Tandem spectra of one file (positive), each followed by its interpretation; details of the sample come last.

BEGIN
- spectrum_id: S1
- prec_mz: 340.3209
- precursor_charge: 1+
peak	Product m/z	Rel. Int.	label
1	95.085	2	C7H11+
2	102.055	1	C4H8NO2+
3	104.033	1
4	109.100	2	C8H13+
5	128.954	4
6	152.147	1
7	219.124	1
8	233.773	1
9	240.153	1
10	254.285	6	C17H36N+ (loss of C4H6O2)
11	270.279	12	C17H36NO+ (loss of C4H6O)
12	282.280	5	C18H36NO+ (loss of C3H6O)
13	288.125	1
14	298.308	1
15	312.328	3
16	322.311	3	C21H40NO+ (loss of H2O)
17	324.986	5
18	340.322	100	C21H42NO2+ precursor
END
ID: Ion formula C21H42NO2+; adduct and structure open. Estimated probability 0.99. Observed at 26.8 min.

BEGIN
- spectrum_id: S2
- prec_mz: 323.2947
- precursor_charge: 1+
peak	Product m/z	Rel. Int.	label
1	95.085	21	C7H11+
2	97.101	20	C7H13+
3	109.101	34	C8H13+
4	111.080	8	C7H11O+
5	111.116	15	C8H15+
6	113.060	48	C6H9O2+
7	123.080	19	C8H11O+
8	123.117	42	C9H15+
9	127.075	17	C7H11O2+ (loss of C14H28)
10	137.096	19	C9H13O+ (loss of C12H26O)
11	137.132	39	C10H17+ (loss of C11H22O2)
12	141.091	16	C8H13O2+ (loss of C13H26)
13	151.111	13	C10H15O+ (loss of C11H24O)
14	151.148	27	C11H19+ (loss of C10H20O2)
15	155.107	20	C9H15O2+ (loss of C12H24)
16	165.127	12	C11H17O+ (loss of C10H22O)
17	165.164	15	C12H21+ (loss of C9H18O2)
18	169.122	10	C10H17O2+ (loss of C11H22)
19	179.144	15	C12H19O+ (loss of C9H20O)
20	183.138	9	C11H19O2+ (loss of C10H20)
21	193.159	10	C13H21O+ (loss of C8H18O)
22	193.196	14	C14H25+ (loss of C7H14O2)
23	197.154	11	C12H21O2+ (loss of C9H18)
24	211.169	8	C13H23O2+ (loss of C8H16)
25	221.191	10	C15H25O+ (loss of C6H14O)
26	277.289	23	C20H37+ (loss of CH2O2)
27	305.283	29	C21H37O+ (loss of H2O)
28	323.293	100	C21H39O2+ precursor
END
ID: Ion C21H39O2+, likely [M+H]+ of C21H38O2; structure open. Estimated probability 0.81. Observed at 27.1 min.
Structure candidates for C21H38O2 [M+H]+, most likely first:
- 3-Hexadecyl-5-methylfuran-2(5H)-one, CCCCCCCCCCCCCCCCC1=CC(C)OC1=O (0.16)
- not listed (0.84)

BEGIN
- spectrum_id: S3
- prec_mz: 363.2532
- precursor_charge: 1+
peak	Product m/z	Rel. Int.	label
1	95.085	6	C7H11+
2	109.101	9	C8H13+
3	121.101	5	C9H13+
4	123.117	8	C9H15+
5	133.086	5
6	137.096	3
7	149.023	100	C8H5O3+
8	151.035	2
9	165.128	3
10	209.153	3
11	297.677	2
12	305.281	3
END
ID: Ion formula C22H35O4+; adduct and structure open. Likely class: Benzene and substituted derivatives. Estimated probability 0.99. Observed at 27.3 min.

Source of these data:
Sample origin: Homo sapiens
Mass spectrometer: LTQ Orbitrap Velos
Preparation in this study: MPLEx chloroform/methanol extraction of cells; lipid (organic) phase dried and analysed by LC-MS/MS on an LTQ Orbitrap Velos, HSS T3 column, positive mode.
Run details: material: primary lung fibroblasts; time: 0 h; treatment: icMERS-CoV infection; method: lipidomics LC-MS/MS, positive mode, HSS T3, LTQ Orbitrap Velos
Title: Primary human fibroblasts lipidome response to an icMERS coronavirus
